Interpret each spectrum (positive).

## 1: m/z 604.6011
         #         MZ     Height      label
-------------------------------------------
         1    236.252         17
         2    264.268         40 C18H34N+
         3    282.331          4
         4    574.575         12
         5    586.579        100
         6    587.236          6
         7    604.607          5 C40H78NO2+ (precursor)
Cer 18:1;O2/22:0, C40H79NO3, [M+H-H2O]+; ceramide by its class-specific fragments. Eluted at 1477 s.

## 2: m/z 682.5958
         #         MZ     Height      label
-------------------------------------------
         1    383.297         52
         2    409.329         96 C25H45O4+
         3    577.504        100 C36H67NO4+•
         4    665.582         14
The ion is C41H80NO6+. Estimated probability 0.92. Eluted at 1482 s.

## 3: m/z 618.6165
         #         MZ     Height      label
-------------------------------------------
         1    250.253         12 C17H32N+
         2    252.268         14 C17H34N+
         3    264.268        100 C18H34N+
         4    265.272         12
         5    282.279         23 C18H36NO+
Lipid: Cer 18:1;O2/23:0 (C41H81NO3, [M+H-H2O]+). Eluted at 1490 s.

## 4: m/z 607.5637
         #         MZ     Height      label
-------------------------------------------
         1     95.085         27   C7H11+
         2     97.101         14   C7H13+
         3    109.101         20   C8H13+
         4    111.116          8   C8H15+
         5    123.116         14   C9H15+
         6    125.132          2   C9H17+
         7    137.132          6  C10H17+
         8    151.148          3  C11H19+
         9    165.163          1  C12H21+
        10    179.179          1
        11    193.194          1  C14H25+
        12    249.257          4  C18H33+
        13    267.268         14 C18H35O+
        14    495.266          2
        15    607.564        100 C39H75O4+ (precursor)
The ion is C39H75O4+. Class: Glycerolipids. Estimated probability 1.00. Eluted at 1507 s.

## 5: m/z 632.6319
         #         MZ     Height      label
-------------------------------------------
         1    252.269         14 C17H34N+
         2    264.268        100 C18H34N+
         3    265.272         13
         4    278.284          7 C19H36N+
         5    282.279         23 C18H36NO+
         6    283.282          3
         7    368.389          4
Head-group and chain ions give ceramide: Cer 18:1;O2/24:0, C42H83NO3, [M+H-H2O]+. Eluted at 1510 s.

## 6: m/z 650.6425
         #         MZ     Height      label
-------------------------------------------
         1    104.032          3
         2    104.067          3
         3    229.172          3
         4    252.269         14 C17H34N+
         5    264.268        100 C18H34N+
         6    272.120          4
         7    275.186          4
         8    282.279         33 C18H36NO+
         9    300.290         20 C18H38NO2+
        10    328.320          5 C20H42NO2+
        11    368.391          3
        12    376.664          4
        13    382.387          3
        14    383.382          4
        15    508.012          4
        16    552.517          3
        17    632.633         11 C42H82NO2+ loss of H2O
        18    650.646         22 C42H84NO3+ (precursor)
[M+H]+ of Cer 18:1;O2/24:0, C42H83NO3 (rule-based lipid annotation). Eluted at 1512 s.

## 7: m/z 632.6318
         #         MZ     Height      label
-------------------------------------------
         1    252.268         12 C17H34N+
         2    264.268        100 C18H34N+
         3    282.279         20 C18H36NO+
The ion is C42H82NO2+. Estimated probability 1.00. Eluted at 1518 s.

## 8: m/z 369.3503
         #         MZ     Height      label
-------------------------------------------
         1     95.085          4   C7H11+
         2    107.085          2   C8H11+
         3    109.101          5   C8H13+
         4    121.101          3   C9H13+
         5    123.117          3   C9H15+
         6    133.101          2  C10H13+
         7    135.117          9  C10H15+
         8    147.117         12  C11H15+
         9    149.132          6  C11H17+
        10    161.132         13  C12H17+
        11    163.148          3  C12H19+
        12    175.148          7  C13H19+
        13    189.164          5  C14H21+
        14    201.164          3  C15H21+
        15    203.179          4  C15H23+
        16    205.195          2  C15H25+
        17    215.179          5  C16H23+
        18    217.195          2  C16H25+
        19    219.211          3  C16H27+
        20    229.195          3  C17H25+
        21    233.226          4  C17H29+
        22    243.210          5  C18H27+
        23    247.242          3  C18H31+
        24    257.226          4  C19H29+
        25    259.242          5  C19H31+
        26    273.258          3 C20H33+ loss of C7H12
        27    287.273          4 C21H35+ loss of C6H10
        28    369.351        100 C27H45+ (precursor)
The ion is C27H45+. Estimated probability 1.00. Eluted at 1522 s.

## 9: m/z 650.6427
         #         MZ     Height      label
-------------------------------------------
         1    106.146          5
         2    145.856          8
         3    194.169          5
         4    214.112          6
         5    238.260          6
         6    264.268         39 C18H34N+
         7    279.287          8
         8    280.292         10
         9    281.297          7
        10    282.279         52 C18H36NO+
        11    283.318          7
        12    300.289        100 C18H38NO2+
        13    307.263          9 C20H35O2+
        14    310.309         11 C20H40NO+
        15    328.320         23 C20H42NO2+
        16    395.383         15
        17    479.883          6
        18    499.380          6
        19    628.405          6
        20    632.636         22
        21    642.404          5
        22    650.649         69 C42H84NO3+ (precursor)
[M+H]+ of Cer 18:1;O2/24:0, C42H83NO3 (rule-based lipid annotation). Eluted at 1524 s.

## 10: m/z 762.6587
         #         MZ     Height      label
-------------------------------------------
         1     95.085         19   C7H11+
         2     97.101          6   C7H13+
         3    107.085          5   C8H11+
         4    109.101         16   C8H13+
         5    121.101         11   C9H13+
         6    123.117          9   C9H15+
         7    127.112         12  C8H15O+
         8    135.117         13  C10H15+
         9    137.132          6  C10H17+
        10    149.132          6  C11H17+
        11    155.143          5 C10H19O+
        12    163.148          6  C12H19+
        13    184.073         10
        14    237.221          6 C16H29O+
        15    245.226          5  C18H29+
        16    263.237         14 C18H31O+
        17    265.252         10 C18H33O+
        18    432.351         11
        19    463.377         66 C29H51O4+
        20    465.393        100 C29H53O4+
        21    491.409         37 C31H55O4+
        22    517.424         11 C33H57O4+
        23    519.440         12 C33H59O4+
        24    545.455         11 C35H61O4+
        25    547.471         13 C35H63O4+
        26    573.487         22 C37H65O4+
        27    575.503          9 C37H67O4+
        28    601.518         46 C39H69O4+
triacylglycerol; TG 44:3; C47H84O6; [M+NH4]+. Eluted at 1526 s.

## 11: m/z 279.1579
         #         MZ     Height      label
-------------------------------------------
         1    149.023        100  C8H5O3+
Ion C16H23O4+, likely [M+H]+ of C16H22O4; structure open. Class: Benzene and substituted derivatives. Estimated probability 0.95. Eluted at 1527 s.
Possible structures for C16H22O4 [M+H]+ (probability): Diisobutyl phthalate, CC(C)COC(=O)c1ccccc1C(=O)OCC(C)C 29%; Dibutyl phthalate, CCCCOC(=O)c1ccccc1C(=O)OCCCC 7%; Octyl hydrogen phthalate, CCCCCCCCOC(=O)c1ccccc1C(=O)O 6%; other 58%

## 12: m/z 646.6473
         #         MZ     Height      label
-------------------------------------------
         1    264.268         18 C18H34N+
         2    266.284         12 C18H36N+
         3    278.284        100 C19H36N+
         4    282.279          3
         5    296.294         20 C19H38NO+
The ion is C43H84NO2+. Estimated probability 0.99. Eluted at 1529 s.

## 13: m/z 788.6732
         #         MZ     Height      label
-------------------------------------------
         1     93.070          7    C7H9+
         2     95.085         24   C7H11+
         3    107.085          8   C8H11+
         4    109.101         15   C8H13+
         5    121.101         14   C9H13+
         6    123.117          9   C9H15+
         7    135.117         19  C10H15+
         8    137.132          8  C10H17+
         9    149.132          7  C11H17+
        10    155.143         12 C10H19O+
        11    161.132          6  C12H17+
        12    163.148          8  C12H19+
        13    184.073         38
        14    261.221         10 C18H29O+
        15    263.237         15 C18H31O+
        16    265.252          6 C18H33O+
        17    337.274          6 C21H37O3+
        18    489.394         34 C31H53O4+
        19    491.409        100 C31H55O4+
        20    493.424         43 C31H57O4+
        21    517.425         21 C33H57O4+
        22    519.440          6 C33H59O4+
        23    543.439          7 C35H59O4+
        24    545.456          9 C35H61O4+
        25    571.472         13 C37H63O4+
        26    573.487         11 C37H65O4+
        27    599.503         42 C39H67O4+
        28    601.518         17 C39H69O4+
Level 3: TG 46:4 | C49H86O6 | [M+NH4]+. Eluted at 1532 s.

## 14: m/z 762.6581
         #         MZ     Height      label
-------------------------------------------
         1     93.069         14    C7H9+
         2     95.085         39   C7H11+
         3     97.101         10   C7H13+
         4    107.085         13   C8H11+
         5    109.101         27   C8H13+
         6    121.101         21   C9H13+
         7    123.117         17   C9H15+
         8    135.117         39  C10H15+
         9    137.132         11  C10H17+
        10    149.132         11  C11H17+
        11    155.143         11 C10H19O+
        12    163.148         12  C12H19+
        13    184.073         16
        14    239.237         13 C16H31O+
        15    261.221         15 C18H29O+
        16    263.237         17 C18H31O+
        17    313.273         10 C19H37O3+
        18    463.377         40 C29H51O4+
        19    465.393         93 C29H53O4+
        20    467.409         76 C29H55O4+
        21    489.393        100 C31H53O4+
        22    491.409         33 C31H55O4+
        23    517.424         27 C33H57O4+
        24    545.456         22 C35H61O4+
        25    547.472         19 C35H63O4+
        26    573.487         40 C37H65O4+
        27    575.503         83 C37H67O4+
        28    601.518         19 C39H69O4+
[M+NH4]+ of TG 44:3, C47H84O6 (rule-based lipid annotation). Eluted at 1533 s.

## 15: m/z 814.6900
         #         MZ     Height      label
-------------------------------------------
         1     93.069         16    C7H9+
         2     95.085         41   C7H11+
         3     97.101          8   C7H13+
         4    107.085         15   C8H11+
         5    109.101         31   C8H13+
         6    119.085          9   C9H11+
         7    121.101         30   C9H13+
         8    123.117         16   C9H15+
         9    133.101         11  C10H13+
        10    135.117         23  C10H15+
        11    147.117         11  C11H15+
        12    149.132         12  C11H17+
        13    161.132         12  C12H17+
        14    163.148         21  C12H19+
        15    175.148          8  C13H19+
        16    183.174         14 C12H23O+
        17    184.073         36
        18    243.210          8  C18H27+
        19    257.211          9 C15H29O3+
        20    261.221         22 C18H29O+
        21    263.237         21 C18H31O+
        22    337.273         17 C21H37O3+
        23    517.424         95 C33H57O4+
        24    519.440        100 C33H59O4+
        25    543.440         13 C35H59O4+
        26    571.472         12 C37H63O4+
        27    597.487         54 C39H65O4+
        28    599.503         25 C39H67O4+
triacylglycerol; TG 48:5; C51H88O6; [M+NH4]+. Eluted at 1540 s.

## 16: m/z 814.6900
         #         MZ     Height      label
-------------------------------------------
         1    515.408          3
         2    517.435         22
         3    519.434         35
         4    543.424          6
         5    571.443          6
         6    573.493          5
         7    597.503         27
         8    599.486         18 C38H65NO4+•
         9    779.672         11
        10    797.664        100 C51H89O6+ loss of NH3
The ion is C51H92NO6+. Class: Glycerolipids. Estimated probability 0.92. Eluted at 1541 s.

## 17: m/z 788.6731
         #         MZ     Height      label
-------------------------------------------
         1     93.069         10    C7H9+
         2     95.085         30   C7H11+
         3     97.101          9   C7H13+
         4    107.085         13   C8H11+
         5    109.101         22   C8H13+
         6    121.101         24   C9H13+
         7    123.117         16   C9H15+
         8    133.101          9  C10H13+
         9    135.117         25  C10H15+
        10    149.132         10  C11H17+
        11    161.132         11  C12H17+
        12    163.148         17  C12H19+
        13    184.073        100
        14    263.237         14 C18H31O+
        15    265.253         12 C18H33O+
        16    337.273         10 C21H37O3+
        17    489.393         40 C31H53O4+
        18    491.409         63 C31H55O4+
        19    493.424         37 C31H57O4+
        20    495.441         10 C31H59O4+
        21    515.409         19 C33H55O4+
        22    517.424         20 C33H57O4+
        23    543.440         12 C35H59O4+
        24    545.455         10 C35H61O4+
        25    547.471         15 C35H63O4+
        26    573.487         32 C37H65O4+
        27    575.503         19 C37H67O4+
        28    601.518         60 C39H69O4+
Level 3: TG 46:4 | C49H86O6 | [M+NH4]+. Sum composition; the individual chains are not resolved. Eluted at 1544 s.

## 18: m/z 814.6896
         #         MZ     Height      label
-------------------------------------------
         1     93.069         24    C7H9+
         2     95.085         57   C7H11+
         3    107.085         20   C8H11+
         4    109.101         42   C8H13+
         5    119.085         27   C9H11+
         6    121.101         47   C9H13+
         7    123.117         27   C9H15+
         8    133.101         25  C10H13+
         9    135.117         34  C10H15+
        10    149.132         20  C11H17+
        11    161.132         25  C12H17+
        12    184.073         62
        13    203.179         22  C15H23+
        14    237.146         29
        15    311.258         23 C19H35O3+
        16    493.424        100 C31H57O4+
        17    515.409         26 C33H55O4+
        18    517.424         43 C33H57O4+
        19    519.440         37 C33H59O4+
        20    521.456         53 C33H61O4+
        21    541.424         28 C35H57O4+
        22    543.440         31 C35H59O4+
        23    547.472         22 C35H63O4+
        24    571.472         24 C37H63O4+
        25    573.487         27 C37H65O4+
        26    575.503         19 C37H67O4+
        27    599.502         32 C39H67O4+
        28    601.518         22 C39H69O4+
triacylglycerol; TG 48:5; C51H88O6; [M+NH4]+. Eluted at 1552 s.

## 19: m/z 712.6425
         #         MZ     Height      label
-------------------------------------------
         1     95.085         17   C7H11+
         2     97.101          5   C7H13+
         3    109.101         15   C8H13+
         4    123.117          7   C9H15+
         5    127.112          7  C8H15O+
         6    137.132          6  C10H17+
         7    155.143          8 C10H19O+
         8    183.174          7 C12H23O+
         9    211.205          8 C14H27O+
        10    239.236         12 C16H31O+
        11    411.346          7 C25H47O4+
        12    439.378        100 C27H51O4+
        13    467.409         49 C29H55O4+
        14    495.440         36 C31H59O4+
        15    523.471         30 C33H63O4+
        16    551.503         27 C35H67O4+
Level 3: TG 40:0 | C43H82O6 | [M+NH4]+. Eluted at 1557 s.

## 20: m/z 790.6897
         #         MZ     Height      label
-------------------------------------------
         1     95.085         24   C7H11+
         2     97.101          7   C7H13+
         3    109.101         18   C8H13+
         4    121.101         13   C9H13+
         5    123.117         11   C9H15+
         6    135.117         12  C10H15+
         7    137.132          8  C10H17+
         8    149.132          7  C11H17+
         9    155.143          6 C10H19O+
        10    163.148          5  C12H19+
        11    183.174          8 C12H23O+
        12    209.190          5 C14H25O+
        13    237.221         12 C16H29O+
        14    263.237         15 C18H31O+
        15    265.252          5 C18H33O+
        16    491.409         33 C31H55O4+
        17    492.413          6
        18    493.425        100 C31H57O4+
        19    494.428         16
        20    519.440         63 C33H59O4+
        21    520.443         10
        22    545.456         17 C35H61O4+
        23    547.471         28 C35H63O4+
        24    548.475          5
        25    573.487         45 C37H65O4+
        26    574.490          8
        27    601.519         26 C39H69O4+
        28    602.523          5
[M+NH4]+ of TG 46:3, C49H88O6 (rule-based lipid annotation). Eluted at 1559 s.

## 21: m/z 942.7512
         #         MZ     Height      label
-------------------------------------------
         1     91.054         65    C7H7+
         2     93.069         55    C7H9+
         3     95.085         71   C7H11+
         4    105.070         55    C8H9+
         5    107.085         44   C8H11+
         6    109.101         40   C8H13+
         7    117.070         45    C9H9+
         8    119.085         69   C9H11+
         9    121.101         52   C9H13+
        10    123.117         26   C9H15+
        11    131.085         60  C10H11+
        12    133.101         63  C10H13+
        13    135.117         34  C10H15+
        14    145.101         41  C11H13+
        15    147.117         38  C11H15+
        16    159.117         31  C12H15+
        17    161.132         33  C12H17+
        18    171.117         29  C13H15+
        19    173.132         25  C13H17+
        20    175.148         27  C13H19+
        21    185.132         25  C14H17+
        22    201.164         40  C15H21+
        23    203.179         52  C15H23+
        24    317.208         32
        25    337.273        100 C21H37O3+
        26    597.487         43 C39H65O4+
        27    621.487         48 C41H65O4+
        28    623.503         39 C41H67O4+
triacylglycerol; TG 58:11; C61H96O6; [M+NH4]+. Eluted at 1562 s.

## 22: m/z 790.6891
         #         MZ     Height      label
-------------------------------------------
         1     93.069          7    C7H9+
         2     95.085         34   C7H11+
         3     97.101          9   C7H13+
         4    107.085          8   C8H11+
         5    109.101         23   C8H13+
         6    121.101         19   C9H13+
         7    123.117         16   C9H15+
         8    135.117         18  C10H15+
         9    137.132         10  C10H17+
        10    149.132         11  C11H17+
        11    155.143          7 C10H19O+
        12    163.148         14  C12H19+
        13    183.174          8 C12H23O+
        14    261.221         10 C18H29O+
        15    263.236         14 C18H31O+
        16    265.252          9 C18H33O+
        17    313.273          7 C19H37O3+
        18    491.409         56 C31H55O4+
        19    493.424        100 C31H57O4+
        20    495.440         38 C31H59O4+
        21    517.424         53 C33H57O4+
        22    519.440         36 C33H59O4+
        23    521.457         11 C33H61O4+
        24    545.456         39 C35H61O4+
        25    547.471         19 C35H63O4+
        26    573.487         41 C37H65O4+
        27    575.503         45 C37H67O4+
        28    601.518         28 C39H69O4+
[M+NH4]+ of TG 46:3, C49H88O6 (rule-based lipid annotation). Eluted at 1568 s.

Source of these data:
Mass spectrometer: LTQ Velos ETD
Study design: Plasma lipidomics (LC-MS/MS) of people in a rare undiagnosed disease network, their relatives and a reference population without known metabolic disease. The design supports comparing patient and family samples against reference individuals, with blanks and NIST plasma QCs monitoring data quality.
Method: LC-MS/MS lipidomics positive mode
Run type: pooled QC
Data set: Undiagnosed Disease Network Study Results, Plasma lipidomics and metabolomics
